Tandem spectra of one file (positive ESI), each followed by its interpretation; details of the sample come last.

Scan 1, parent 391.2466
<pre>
57.070=580 (C4H9+)
71.086=805 (C5H11+)
81.070=101
149.024=5517 (C8H5O3+)
150.027=493
167.034=478 (C8H7O4+)
251.126=106
283.152=152
287.139=139
331.225=3427 (C19H32NaO3+ (C2H4O2 lost))
332.228=779
333.241=616 (C19H34NaO3+ (C2H2O2 lost))
355.264=99
391.246=9999 (C21H36NaO5+ precursor)
</pre>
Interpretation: C21H36NaO5+; most likely C21H36O5 as [M+Na]+. No structure assigned.
Candidates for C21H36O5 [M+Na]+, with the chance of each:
  1,2r-diacetoxy-4r-hydroxy-n-heptadeca-16-yne, C#CCCCCCCCCCCCC(O)CC(COC(C)=O)OC(C)=O 0.10
  [(2R,4R)-2-acetyloxy-1-hydroxyheptadec-16-yn-4-yl] acetate, C#CCCCCCCCCCCCC(CC(CO)OC(C)=O)OC(C)=O 0.10
  1,4r-diacetoxy-2r-hydroxy-n-heptadec-16-yne, C#CCCCCCCCCCCCC(CC(O)COC(C)=O)OC(C)=O 0.04
  something else 0.76

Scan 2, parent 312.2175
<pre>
81.070=313
121.102=320
137.060=9999 (C8H9O2+ (C9H21NO2 lost))
138.064=889
141.128=505
145.065=995 (C10H9O+ (C7H21NO3 lost))
177.092=6337
178.095=823
179.071=783
187.124=334
259.170=340 (C17H23O2+ (2 H2O + NH3 lost))
277.180=1183
277.217=581
295.227=388
</pre>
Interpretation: Tentative: 6-Gingerol (C17H26O4, [M+NH4]+), CCCCCC(O)CC(=O)CCc1ccc(O)c(OC)c1, or a close isomer. Belongs to Benzenoids / Phenols. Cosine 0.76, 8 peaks.

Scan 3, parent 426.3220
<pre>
95.086=556 (C7H11+)
107.086=649 (C8H11+)
133.102=568 (C10H13+)
145.102=666 (C11H13+)
147.117=791 (C11H15+)
159.117=815 (C12H15+)
161.133=707 (C12H17+)
213.164=840 (C16H21+)
245.154=564
337.253=816 (C24H33O+ (H11NO4 lost))
355.264=9999 (C24H35O2+ (H9NO3 lost))
356.267=3017
373.274=5580 (C24H37O3+ (2 H2O + NH3 lost))
374.278=1728
</pre>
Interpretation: C24H40O5, seen as [M+NH4]+. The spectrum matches cholic acid, CC(CCC(=O)O)C1CCC2C3C(O)CC4CC(O)CCC4(C)C3CC(O)C12C (MSI level 2). Compound class: Steroids and steroid derivatives.

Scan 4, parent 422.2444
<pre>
108.081=530 (C7H10N+)
126.092=225
130.066=9999 (C9H8N+)
131.069=1006
150.092=392
168.102=4599 (C9H14NO2+)
169.106=467
180.102=2614 (C10H14NO2+)
181.106=300
240.233=186
275.176=377
293.186=2423 (C16H25N2O3+ (C9H7N lost))
294.190=477
</pre>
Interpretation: Composition C25H32N3O3+; not identified further.

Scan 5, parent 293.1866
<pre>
55.055=238
81.070=231
83.086=393
90.977=1128
108.081=2976 (C7H10N+ (C9H15NO3 lost))
126.092=643 (C7H12NO+ (C9H13NO2 lost))
137.060=216
150.092=1301 (C9H12NO+ (C7H13NO2 lost))
158.964=459
168.102=9999 (C9H14NO2+ (C7H11NO lost))
169.106=1022
275.176=474 (C16H23N2O2+ (H2O lost))
277.217=245
293.187=615 (C16H25N2O3+ precursor)
</pre>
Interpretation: Composition C16H25N2O3+; not identified further. May be an in-source fragment of scan 4.

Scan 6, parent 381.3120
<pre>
69.070=1783 (C5H9+)
72.081=4892 (C4H10N+)
81.070=767 (C6H9+)
95.086=839 (C7H11+)
151.076=1372 (C9H11O2+)
163.076=1567 (C10H11O2+)
275.201=1576
292.228=2678 (C18H30NO2+ (C4H11NO lost))
301.216=920
346.275=4255 (C22H36NO2+ (H2O + NH3 lost))
347.278=1183
363.301=9999 (C22H39N2O2+ (H2O lost))
364.305=2883
381.312=2785 (C22H41N2O3+ precursor)
</pre>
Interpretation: Composition C22H41N2O3+; not identified further.

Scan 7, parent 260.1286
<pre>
69.070=500 (C5H9+ (C10H9NO3 lost))
86.097=978 (C5H12N+ (C10H6O3 lost))
112.076=815 (C6H10NO+ (C9H8O2 lost))
131.050=934 (C9H7O+ (C6H11NO2 lost))
134.097=1115 (C9H12N+ (C6H6O3 lost))
136.113=422 (C9H14N+ (C6H4O3 lost))
137.060=2976 (C8H9O2+ (C7H9NO lost))
145.029=1642 (C9H5O2+ (C6H13NO lost))
163.076=4213 (C10H11O2+ (C5H7NO lost))
175.040=9765 (C10H7O3+ (C5H11N lost))
176.043=789
177.092=2280 (C11H13O2+ (C4H5NO lost))
191.108=434 (C12H15O2+ (C3H3NO lost))
260.129=9999 (C15H18NO3+ precursor)
</pre>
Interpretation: Composition C15H18NO3+; not identified further.

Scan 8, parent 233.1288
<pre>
81.034=101 (C5H5O+ (C8H12N2O lost))
150.092=387 (C9H12NO+ (C4H5NO lost))
163.087=266 (C9H11N2O+ (C4H6O lost))
163.123=98 (C10H15N2+ (C3H2O2 lost))
164.107=160 (C10H14NO+ (C3H3NO lost))
164.930=275
173.108=110 (C11H13N2+ (C2H4O2 lost))
174.092=386 (C11H12NO+ (C2H5NO lost))
190.111=258 (C11H14N2O+•)
191.119=1741 (C11H15N2O+ (C2H2O lost))
192.103=599 (C11H14NO2+ (C2H3N lost))
192.122=196
215.118=173 (C13H15N2O+ (H2O lost))
233.129=9999 (C13H17N2O2+ precursor)
</pre>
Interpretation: Composition C13H17N2O2+; not identified further.

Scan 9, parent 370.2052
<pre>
67.055=1277 (C5H7+)
81.070=1815 (C6H9+)
93.070=1266 (C7H9+)
95.086=1764 (C7H11+)
109.102=1020 (C8H13+)
116.071=2986 (C5H10NO2+)
119.086=1440 (C9H11+)
132.012=7861 (C4H6NO2S+)
133.102=1022 (C10H13+)
189.164=1056 (C14H21+ (C5H11NO4S lost))
264.178=1623 (C16H26NS+ (C3H6O4 lost))
310.184=5161 (C17H28NO2S+ (C2H4O2 lost))
324.200=3361 (C18H30NO2S+ (CH2O2 lost))
370.205=9999 (C19H32NO4S+ precursor)
</pre>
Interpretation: C19H32NO4S+; most likely C19H31NO4S as [M+H]+. No structure assigned. Likely class: Carboxylic acids and derivatives.

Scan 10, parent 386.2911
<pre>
67.055=4550 (C5H7+)
71.086=3269 (C5H11+)
81.034=9999 (C5H5O+)
81.070=4140 (C6H9+)
93.070=3047 (C7H9+)
95.049=4475 (C6H7O+)
95.086=3303 (C7H11+)
119.086=3020 (C9H11+)
121.102=3115 (C9H13+)
131.086=2859 (C10H11+)
133.102=3493 (C10H13+)
193.123=4231 (C12H17O2+ (C9H23NO3 lost))
195.138=3342 (C12H19O2+ (C9H21NO3 lost))
317.248=4553
</pre>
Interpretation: C21H40NO5+; most likely C21H36O5 as [M+NH4]+. No structure assigned.

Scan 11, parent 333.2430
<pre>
67.055=5014 (C5H7+)
71.086=5805 (C5H11+)
81.034=9999
81.070=5976 (C6H9+)
91.054=3296 (C7H7+)
93.070=4218 (C7H9+)
95.049=3974 (C6H7O+)
95.086=5546 (C7H11+)
99.081=3479 (C6H11O+)
107.049=6000 (C7H7O+)
113.060=3369 (C6H9O2+)
121.102=3713 (C9H13+)
131.086=3994 (C10H11+)
133.102=4328 (C10H13+)
</pre>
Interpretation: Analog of FA 20:4; mass difference +27.9949, +CO. Likely C21H32O3, observed as [M+H]+. The link is tentative.

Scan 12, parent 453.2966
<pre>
57.070=329 (C4H9+)
67.055=246 (C5H7+)
71.086=585 (C5H11+)
81.070=750 (C6H9+)
93.070=223 (C7H9+)
95.086=488 (C7H11+)
107.086=414 (C8H11+)
109.101=272 (C8H13+)
111.056=3366 (C5H7N2O+)
121.102=297 (C9H13+)
133.102=274 (C10H13+)
157.061=3349 (C6H9N2O3+)
407.291=893 (C23H39N2O4+ (CH2O2 lost))
453.297=9999 (C24H41N2O6+ precursor)
</pre>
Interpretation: Composition C24H41N2O6+; not identified further.

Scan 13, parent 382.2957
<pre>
81.070=4565 (C6H9+)
93.070=4340 (C7H9+)
95.086=5434 (C7H11+)
105.070=3569 (C8H9+)
107.086=3476 (C8H11+)
119.086=4040 (C9H11+)
121.102=4040 (C9H13+)
131.086=3254 (C10H11+)
133.102=7133 (C10H13+)
145.102=4194 (C11H13+)
159.117=6782 (C12H15+)
187.149=7900 (C14H19+ (C8H21NO4 lost))
207.139=6157 (C13H19O2+ (C9H21NO2 lost))
301.217=9999 (C20H29O2+ (C2H11NO2 lost))
</pre>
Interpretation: Tentative composition C22H40NO4+.

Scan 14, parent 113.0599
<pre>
53.003=153
62.024=127
68.050=244
69.034=5864 (C4H5O+ (C2H4O lost))
70.037=267
70.066=364
71.029=644
72.938=924
83.061=86
89.002=97
90.948=297
96.045=66
96.081=472
113.060=9999 (C6H9O2+ precursor)
</pre>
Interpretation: Composition C6H9O2+; not identified further. May be an in-source fragment.

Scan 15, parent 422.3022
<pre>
81.070=931 (C6H9+)
95.086=739 (C7H11+)
130.066=5122 (C9H8N+)
133.102=591 (C10H13+)
146.093=826 (C5H12N3O2+)
149.096=608 (C10H13O+)
168.102=1925 (C9H14NO2+)
180.103=1030 (C10H14NO2+)
189.128=757 (C13H17O+)
255.150=1433
293.187=968 (C16H25N2O3+ (C7H15NO lost))
371.259=674
404.292=595 (C23H38N3O3+ (H2O lost))
422.302=9999 (C23H40N3O4+ precursor)
</pre>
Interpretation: Best formula C23H39N3O4 as [M+H]+; not identified further.

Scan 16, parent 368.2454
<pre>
71.086=5820 (C5H11+)
81.070=4069 (C6H9+)
95.086=3427 (C7H11+)
107.086=2766 (C8H11+)
116.071=3518 (C5H10NO2+)
119.086=3269 (C9H11+)
132.012=7817
198.150=5161 (C11H20NO2+ (C9H14O3 lost))
252.160=9999 (C14H22NO3+ (C6H12O2 lost))
270.171=5346 (C14H24NO4+ (C6H10O lost))
310.184=7436
324.200=5605
350.233=8276 (C20H32NO4+ (H2O lost))
368.245=5283 (C20H34NO5+ precursor)
</pre>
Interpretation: Composition C20H34NO5+; not identified further.

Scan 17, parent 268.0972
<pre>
184.113=286 (C13H14N+ (C3O3 lost))
212.108=897 (C14H14NO+ (C2O2 lost))
213.111=143
240.102=95 (C15H14NO2+ (CO lost))
268.097=9999 (C16H14NO3+ precursor)
</pre>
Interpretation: Composition C16H14NO3+; not identified further. Likely class: Coumarins and derivatives.
Candidates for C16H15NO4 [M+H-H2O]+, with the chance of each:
  Coumarin 343, O=C(O)c1cc2cc3c4c(c2oc1=O)CCCN4CCC3 0.30
  something else 0.70

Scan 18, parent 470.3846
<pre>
81.070=1560 (C6H9+)
95.086=1273 (C7H11+)
109.102=2517 (C8H13+)
145.102=2108 (C11H13+)
159.117=1642 (C12H15+)
253.195=1517 (C19H25+)
255.211=1445 (C19H27+)
363.305=1571
381.316=9999 (C27H41O+ (H11NO4 lost))
382.319=3427
399.326=8095 (C27H43O2+ (H9NO3 lost))
400.330=2834
417.337=4279 (C27H45O3+ (2 H2O + NH3 lost))
418.340=1420
</pre>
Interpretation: C27H52NO5+; most likely C27H48O5 as [M+NH4]+. No structure assigned. Likely class: Steroids and steroid derivatives.
Candidates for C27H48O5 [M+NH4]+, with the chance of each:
  5beta-Bufol, CC(CCCC(C)(O)CO)C1CCC2C3C(O)CC4CC(O)CCC4(C)C3CC(O)C12C 0.14
  5b-Cholestane-3a,7a,12a,24,25-pentol, CC(CCC(O)C(C)(C)O)C1CCC2C3C(O)CC4CC(O)CCC4(C)C3CC(O)C12C 0.08
  5b-Cholestane-3a,7a,12a,23R,25-pentol, CC(CC(O)CC(C)(C)O)C1CCC2C3C(O)CC4CC(O)CCC4(C)C3CC(O)C12C 0.05
  5beta-cholestane-3alpha,7alpha,12alpha,24,26-pentol, CC(CO)C(O)CCC(C)C1CCC2C3C(O)CC4CC(O)CCC4(C)C3CC(O)C12C 0.04
  something else 0.69

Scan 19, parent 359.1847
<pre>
67.055=186 (C5H7+)
69.070=207 (C5H9+)
81.070=555 (C6H9+)
93.070=348 (C7H9+)
95.086=596 (C7H11+)
107.086=374 (C8H11+)
109.101=418 (C8H13+)
119.086=107 (C9H11+)
121.102=281 (C9H13+)
133.102=127 (C10H13+)
135.117=149 (C10H15+)
341.173=1155 (C19H26NaO4+ (H2O lost))
342.177=146
359.184=9999 (C19H28NaO5+ precursor)
</pre>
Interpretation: C19H28NaO5+; most likely C19H28O5 as [M+Na]+. No structure assigned.

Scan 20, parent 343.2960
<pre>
57.070=121
95.086=206
109.101=174
183.175=178
240.233=9999 (C15H30NO+ (C4H9NO2 lost))
241.236=1766
</pre>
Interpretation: Composition C19H39N2O3+; not identified further. Likely class: Carboxylic acids and derivatives.

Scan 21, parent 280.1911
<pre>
67.055=1650 (C5H7+)
81.070=2856 (C6H9+ (C10H17NO3 lost))
95.086=1983 (C7H11+ (C9H15NO3 lost))
97.101=728 (C7H13+ (C9H13NO3 lost))
109.102=1699 (C8H13+ (C8H13NO3 lost))
121.065=836 (C8H9O+ (C8H17NO2 lost))
121.101=747 (C9H13+ (C7H13NO3 lost))
127.076=1133 (C7H11O2+ (C9H15NO lost))
147.081=1330 (C10H11O+ (C6H15NO2 lost))
149.060=1226 (C9H9O2+ (C7H17NO lost))
149.096=9999 (C10H13O+ (C6H13NO2 lost))
150.100=1125
245.154=3901 (C16H21O2+ (H2O + NH3 lost))
246.157=857
</pre>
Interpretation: C16H26NO3+; most likely C16H22O3 as [M+NH4]+. No structure assigned.
Candidates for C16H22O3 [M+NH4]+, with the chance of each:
  CC(=CCc1c(O)cc(C)c(C)c1C)CCC(=O)O 0.09
  Cc1cc(C)c2c(c1C)OC(C)(CCC(=O)O)CC2 (in silico) 0.07
  something else 0.84

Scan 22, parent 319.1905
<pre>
81.070=713 (C6H9+)
93.070=818 (C7H9+)
95.086=770 (C7H11+)
107.086=665 (C8H11+)
149.096=1333 (C10H13O+ (C9H14O3 lost))
165.091=9999 (C10H13O2+ (C9H14O2 lost))
166.095=1149
177.092=964 (C11H13O2+ (C8H14O2 lost))
189.092=758 (C12H13O2+ (C7H14O2 lost))
203.107=2292 (C13H15O2+ (C6H12O2 lost))
283.170=2103 (C19H23O2+ (2 H2O lost))
301.180=2486 (C19H25O3+ (H2O lost))
301.217=691
319.190=894 (C19H27O4+ precursor)
</pre>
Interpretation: Composition C19H27O4+; not identified further.

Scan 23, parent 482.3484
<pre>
81.070=1925 (C6H9+)
95.086=2568 (C7H11+)
109.102=1294 (C8H13+)
143.086=1241 (C11H11+)
145.102=3088 (C11H13+)
162.113=2605 (C7H16NO3+)
169.101=1993 (C13H13+)
251.180=1606 (C19H23+)
329.212=2362
365.285=2125 (C26H37O+ (CH11NO5 lost))
411.290=9999 (C27H39O3+ (H9NO3 lost))
412.293=2983
429.301=3960 (C27H41O4+ (2 H2O + NH3 lost))
447.312=1520 (C27H43O5+ (H2O + NH3 lost))
</pre>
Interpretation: Composition C27H48NO6+; not identified further. Likely class: Steroids and steroid derivatives.

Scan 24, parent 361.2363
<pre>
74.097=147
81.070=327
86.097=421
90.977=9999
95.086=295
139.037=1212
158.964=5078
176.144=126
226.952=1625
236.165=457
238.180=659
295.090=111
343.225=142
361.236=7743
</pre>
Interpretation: Not annotated.

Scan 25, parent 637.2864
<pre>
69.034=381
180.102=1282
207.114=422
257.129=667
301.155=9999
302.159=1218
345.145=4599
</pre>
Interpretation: Unknown.

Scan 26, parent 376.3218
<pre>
81.070=5493 (C6H9+)
86.097=3440 (C5H12N+)
95.086=7260 (C7H11+)
109.101=5205 (C8H13+)
149.133=3645 (C11H17+)
359.295=4289 (C24H39O2+ (NH3 lost))
376.322=9999 (C24H42NO2+ precursor)
</pre>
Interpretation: C24H42NO2+; most likely C24H41NO2 as [M+H]+. No structure assigned. Likely class: Steroids and steroid derivatives.
Candidates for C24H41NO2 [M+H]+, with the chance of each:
  CC(CCC(=O)O)C1CCC2C3CCC4CC(N)CCC4(C)C3CCC12C (in silico) 0.10
  CC(CCC(=O)O)C1C(N)CC2C3CCC4CCCCC4(C)C3CCC21C 0.07
  CC(CCC(=O)ON)C1CCC2C3CCC4CCCCC4(C)C3CCC12C 0.07
  COC(=O)CCCC1CCC2C3CCC4CC(N)CCC4(C)C3CCC12C 0.05
  CC(C(N)CC(=O)O)C1CCC2C3CCC4CCCCC4(C)C3CCC12C 0.03
  something else 0.68

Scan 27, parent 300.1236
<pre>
212.108=124
268.097=9999 (C16H14NO3+ (CH4O lost))
269.101=1950
270.103=114
286.108=769 (C16H16NO4+ (CH2 lost))
287.111=146
</pre>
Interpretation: C17H18NO4+; most likely C17H17NO4 as [M+H]+. No structure assigned. Likely class: Coumarins and derivatives.
Candidates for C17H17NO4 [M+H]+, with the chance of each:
  COC(=O)c1cc2cc3c4c(c2oc1=O)CCCN4CCC3 (in silico) 0.20
  something else 0.80

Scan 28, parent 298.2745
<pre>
55.055=3410 (C4H7+)
57.070=3020 (C4H9+)
69.070=9999 (C5H9+)
81.070=5400 (C6H9+)
83.086=9374 (C6H11+)
95.086=5107 (C7H11+)
97.101=8852 (C7H13+)
109.101=3486 (C8H13+ (C10H23NO2 lost))
111.117=3750 (C8H15+ (C10H21NO2 lost))
133.102=3017 (C10H13+ (C8H23NO2 lost))
147.117=2837 (C11H15+ (C7H21NO2 lost))
245.227=3220 (C18H29+ (2 H2O + NH3 lost))
263.237=2514 (C18H31O+ (H2O + NH3 lost))
298.274=8080 (C18H36NO2+ precursor)
</pre>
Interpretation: Composition C18H36NO2+; not identified further.

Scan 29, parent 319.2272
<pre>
81.070=2323 (C6H9+)
93.070=2450 (C7H9+)
95.086=2954 (C7H11+)
105.070=1990 (C8H9+)
107.086=3081 (C8H11+)
119.086=2287 (C9H11+)
133.102=2795 (C10H13+ (C10H18O3 lost))
135.117=2160 (C10H15+ (C10H16O3 lost))
145.102=2654 (C11H13+ (C9H18O3 lost))
159.117=1852 (C12H15+ (C8H16O3 lost))
163.112=3440 (C11H15O+ (C9H16O2 lost))
283.206=2553 (C20H27O+ (2 H2O lost))
301.217=9999 (C20H29O2+ (H2O lost))
302.220=2495
</pre>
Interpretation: Composition C20H31O3+; not identified further.

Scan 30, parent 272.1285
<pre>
55.055=154
70.066=256
72.081=264
98.060=819 (C5H8NO+ from *C(=O)N1CCCC1)
115.055=349 (C9H7+ (C7H11NO3 lost))
135.044=3110 (C8H7O2+ (C8H11NO lost))
136.048=270
137.084=183
143.050=535 (C10H7O+ (C6H11NO2 lost))
171.044=540 (C11H7O2+ (C5H11NO lost))
173.060=489 (C11H9O2+ from *C=CC=Cc1ccc2c(c1)OCO2)
201.055=9999 (C12H9O3+ from *C(=O)C=CC=Cc1ccc2c(c1)OCO2)
202.059=1405
272.129=8612 (C16H18NO3+ precursor)
</pre>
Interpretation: Putatively Piperyline (C16H17NO3, [M+H]+): O=C(C=CC=Cc1ccc2c(c1)OCO2)N1CCCC1. (Benzodioxoles). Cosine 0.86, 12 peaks.

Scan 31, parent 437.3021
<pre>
71.086=1211 (C5H11+)
84.081=1257 (C5H10N+)
97.101=1366 (C7H13+)
125.097=1523 (C8H13O+)
144.081=3996 (C10H10N+)
204.175=9408 (C14H22N+)
205.179=1345
267.207=8193 (C15H27N2O2+ (C9H14O3 lost))
268.211=1363
276.196=9999 (C17H26NO2+ (C7H15NO3 lost))
277.200=1861
321.218=2361 (C18H29N2O3+ (C6H12O2 lost))
339.229=6152 (C18H31N2O4+ (C6H10O lost))
437.302=4880 (C24H41N2O5+ precursor)
</pre>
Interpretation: Tentative composition C24H41N2O5+.

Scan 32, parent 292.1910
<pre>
69.070=954 (C5H9+)
81.070=1050 (C6H9+)
95.086=818 (C7H11+ (C10H15NO3 lost))
97.065=699 (C6H9O+ (C11H17NO2 lost))
107.086=891 (C8H11+ (C9H15NO3 lost))
114.092=762 (C6H12NO+ (C11H14O2 lost))
123.044=9999 (C7H7O2+ (C10H19NO lost))
124.048=715
135.117=2276 (C10H15+ (C7H11NO3 lost))
145.029=1727 (C9H5O2+ (C8H21NO lost))
153.128=2927 (C10H17O+ (C7H9NO2 lost))
168.102=1288 (C9H14NO2+ (C8H12O lost))
170.154=4079 (C10H20NO+ (C7H6O2 lost))
177.055=7026 (C10H9O3+ (C7H17N lost))
</pre>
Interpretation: Composition C17H26NO3+; not identified further.

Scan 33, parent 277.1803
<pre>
55.055=335
81.070=457 (C6H9+ (C11H16O3 lost))
83.086=527 (C6H11+ (C11H14O3 lost))
117.070=488 (C9H9+ (C8H16O3 lost))
121.102=323
137.060=5317 (C8H9O2+ (C9H16O lost))
138.064=478
145.065=3938 (C10H9O+ (C7H16O2 lost))
146.069=443
162.068=840
177.091=9999 (C11H13O2+ (C6H12O lost))
178.095=1285
259.170=325
277.180=331 (C17H25O3+ precursor)
</pre>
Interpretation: Composition C17H25O3+; not identified further.
